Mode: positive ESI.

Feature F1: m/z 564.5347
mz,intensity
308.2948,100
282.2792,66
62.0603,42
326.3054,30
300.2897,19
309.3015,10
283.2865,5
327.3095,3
Ion C36H70NO3+, likely [M+H]+ of C36H69NO3; structure open. Likely class: Fatty Acyls. Retention 721 s.
Chance of each structure for C36H69NO3 [M+H]+: N-hexadecanoyl-N-(2-hydroxyethyl)octadec-9-enamide, CCCCCCCCC=CCCCCCCCC(=O)N(CCO)C(=O)CCCCCCCCCCCCCCC, p=0.19; CCCCCCCCC=CCCCCCCCC(=O)NCCOC(=O)CCCCCCCCCCCCCCC (in silico), p=0.10; CCCCCCCCC=CCCCCCCCC(=O)OCCNC(=O)CCCCCCCCCCCCCCC (in silico), p=0.07; something else, p=0.64
Fragment ions: 326.3054 C20H40NO2+; 308.2948 C20H38NO+; 300.2897 C18H38NO2+; 282.2792 C18H36NO+; 62.0603 C2H8NO+

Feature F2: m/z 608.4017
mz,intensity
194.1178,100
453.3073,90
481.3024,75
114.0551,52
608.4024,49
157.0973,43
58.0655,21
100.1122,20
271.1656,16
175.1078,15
Ion C31H54N5O7+, likely [M+H]+ of C31H53N5O7; structure open. Likely class: Peptidomimetics. Retention 730 s.
Chance of each structure for C31H53N5O7 [M+H]+: CCC(C)C1NC(=O)C2CCCN2C(=O)C(C(C)CC)OC(=O)CCNC(=O)C(C)N(C)C(=O)C(C(C)CC)N(C)C1=O, p=0.07; CCC(C)C1N=C(O)C2CCCN2C(=O)C(CC(C)C)OC(=O)CCN=C(O)C(C)N(C)C(=O)C(C(C)CC)N(C)C1=O, p=0.06; something else, p=0.87
Fragment ions: 608.4024 C31H54N5O7+ precursor; 481.3024 C24H41N4O6+; 453.3073 C23H41N4O5+; 271.1656 C13H23N2O4+; 194.1178 C11H16NO2+; 175.1078 C7H15N2O3+; 157.0973 C7H13N2O2+; 114.0551 C5H8NO2+; 100.1122 C6H14N+; 58.0655 C3H8N+

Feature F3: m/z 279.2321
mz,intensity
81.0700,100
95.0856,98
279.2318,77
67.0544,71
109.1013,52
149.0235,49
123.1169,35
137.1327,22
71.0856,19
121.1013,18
Ion formula C18H31O2+; adduct and structure open. Retention 730 s.
Fragment ions: 279.2318 C18H31O2+ precursor; 137.1327 C10H17+; 123.1169 C9H15+; 121.1013 C9H13+; 109.1013 C8H13+; 95.0856 C7H11+; 81.0700 C6H9+; 71.0856 C5H11+; 67.0544 C5H7+

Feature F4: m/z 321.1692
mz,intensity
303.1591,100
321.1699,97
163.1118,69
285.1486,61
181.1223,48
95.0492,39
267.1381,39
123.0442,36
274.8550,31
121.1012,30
Ion C18H25O5+, likely [M+H]+ of C18H24O5; structure open. Retention 731 s.
Fragment ions: 321.1699 C18H25O5+ precursor; 303.1591 C18H23O4+; 285.1486 C18H21O3+; 267.1381 C18H19O2+; 181.1223 C11H17O2+; 163.1118 C11H15O+; 123.0442 C7H7O2+; 121.1012 C9H13+; 95.0492 C6H7O+

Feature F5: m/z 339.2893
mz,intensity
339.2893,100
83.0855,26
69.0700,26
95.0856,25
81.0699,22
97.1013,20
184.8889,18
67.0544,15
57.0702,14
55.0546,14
Ion formula C21H39O3+; adduct and structure open. Likely class: Glycerolipids. Retention 724 s.
Fragment ions: 339.2893 C21H39O3+ precursor; 97.1013 C7H13+; 95.0856 C7H11+; 83.0855 C6H11+; 81.0699 C6H9+; 69.0700 C5H9+; 67.0544 C5H7+; 57.0702 C4H9+; 55.0546 C4H7+

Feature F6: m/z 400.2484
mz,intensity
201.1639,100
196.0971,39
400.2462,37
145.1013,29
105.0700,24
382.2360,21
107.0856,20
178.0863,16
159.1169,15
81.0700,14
Tentative: Altersetin (C24H33NO4, [M+H]+), CC=CC=CC1C=CC2CC(C)CCC2C1(C)C(O)=C1C(=O)C(C(C)O)N=C1O, or a close isomer. Ambiguous: CC=CC=CC1C=CC2CC(C)CCC2C1(C)C(=O)c1c(O)[nH]c(C(C)O)c1O fits too. Compound class: Pyrrolines. Retention 723 s.
Fragment ions: 400.2462 C24H34NO4+ precursor; 201.1639 C15H21+; 196.0971 C10H14NO3+; 178.0863 C10H12NO2+; 159.1169 C12H15+; 145.1013 C11H13+; 107.0856 C8H11+; 105.0700 C8H9+; 81.0700 C6H9+

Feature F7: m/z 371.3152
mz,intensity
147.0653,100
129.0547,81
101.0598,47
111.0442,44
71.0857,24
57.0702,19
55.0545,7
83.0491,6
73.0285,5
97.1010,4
[M+H]+ of Di(2-ethylhexyl) adipate (C22H42O4); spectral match. CCCCC(CC)COC(=O)CCCCC(=O)OCC(CC)CCCC. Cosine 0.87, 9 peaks. Retention 730 s.
Fragment ions: 147.0653 C6H11O4+; 129.0547 C6H9O3+; 111.0442 C6H7O2+; 101.0598 C5H9O2+; 71.0857 C5H11+; 57.0702 C4H9+ (*CCCC); 55.0545 C4H7+

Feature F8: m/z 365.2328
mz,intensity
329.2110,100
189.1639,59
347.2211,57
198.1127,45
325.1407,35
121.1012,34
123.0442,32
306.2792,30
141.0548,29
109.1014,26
Ion formula C21H33O5+; adduct and structure open. Retention 730 s.
Fragment ions: 347.2211 C21H31O4+; 329.2110 C21H29O3+; 189.1639 C14H21+; 141.0548 C7H9O3+; 123.0442 C7H7O2+; 121.1012 C9H13+; 109.1014 C8H13+

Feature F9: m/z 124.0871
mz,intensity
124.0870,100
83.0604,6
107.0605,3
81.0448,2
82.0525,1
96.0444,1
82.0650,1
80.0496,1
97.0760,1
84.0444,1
Ion formula C6H10N3+; adduct and structure open. Retention 723 s.
Fragment ions: 124.0870 C6H10N3+ precursor; 107.0605 C6H7N2+; 97.0760 C5H9N2+; 83.0604 C4H7N2+; 82.0650 C5H8N+; 81.0448 C4H5N2+; 80.0496 C5H6N+

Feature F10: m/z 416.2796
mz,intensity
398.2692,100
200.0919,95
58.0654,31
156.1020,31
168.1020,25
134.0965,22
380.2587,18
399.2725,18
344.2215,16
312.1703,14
Level 3: related to the [M+H]+ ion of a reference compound, CCC(C)c1c(O)c(C(=O)C2C3C(C)CC(C)CC3C=CC2C2(C)OC2C)c(O)n1C, with -CH2 (-14.0157 Da). Formula C25H37NO4, [M+H]+. Treat the relationship as a lead only. Retention 722 s.
Fragment ions: 398.2692 C25H36NO3+; 380.2587 C25H34NO2+; 344.2215 C21H30NO3+; 200.0919 C9H14NO4+; 168.1020 C9H14NO2+; 156.1020 C8H14NO2+

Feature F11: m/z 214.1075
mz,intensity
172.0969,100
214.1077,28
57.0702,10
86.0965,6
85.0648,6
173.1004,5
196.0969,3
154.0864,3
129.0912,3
Ion C10H16NO4+, likely [M+H]+ of C10H15NO4; structure open. Retention 727 s.
Fragment ions: 214.1077 C10H16NO4+ precursor; 172.0969 C8H14NO3+; 86.0965 C5H12N+; 85.0648 C5H9O+; 57.0702 C4H9+

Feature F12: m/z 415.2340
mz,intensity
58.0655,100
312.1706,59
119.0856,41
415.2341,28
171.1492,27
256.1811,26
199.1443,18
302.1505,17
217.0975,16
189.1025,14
Formula C22H30N4O4, ion [M+H]+. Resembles Tentoxin (CC1C(=O)NC(CC(C)C)C(=O)N(C)C(=Cc2ccccc2)C(=O)NCC(=O)N1C) but not peak for peak; possibly an isomer. Retention 730 s.
Fragment ions: 415.2341 C22H31N4O4+ precursor; 312.1706 C18H22N3O2+; 302.1505 C16H20N3O3+; 256.1811 C16H22N3+; 217.0975 C12H13N2O2+; 199.1443 C10H19N2O2+; 189.1025 C11H13N2O+; 171.1492 C9H19N2O+; 58.0655 C3H8N+

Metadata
Instrument: Q Exactive
Study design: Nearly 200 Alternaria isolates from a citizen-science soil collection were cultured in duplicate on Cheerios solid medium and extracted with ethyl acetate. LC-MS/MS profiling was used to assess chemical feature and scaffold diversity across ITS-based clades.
Run type: pooled QC
Method: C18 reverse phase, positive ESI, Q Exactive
Dataset: Chemical and Genetic Fungal Diversity
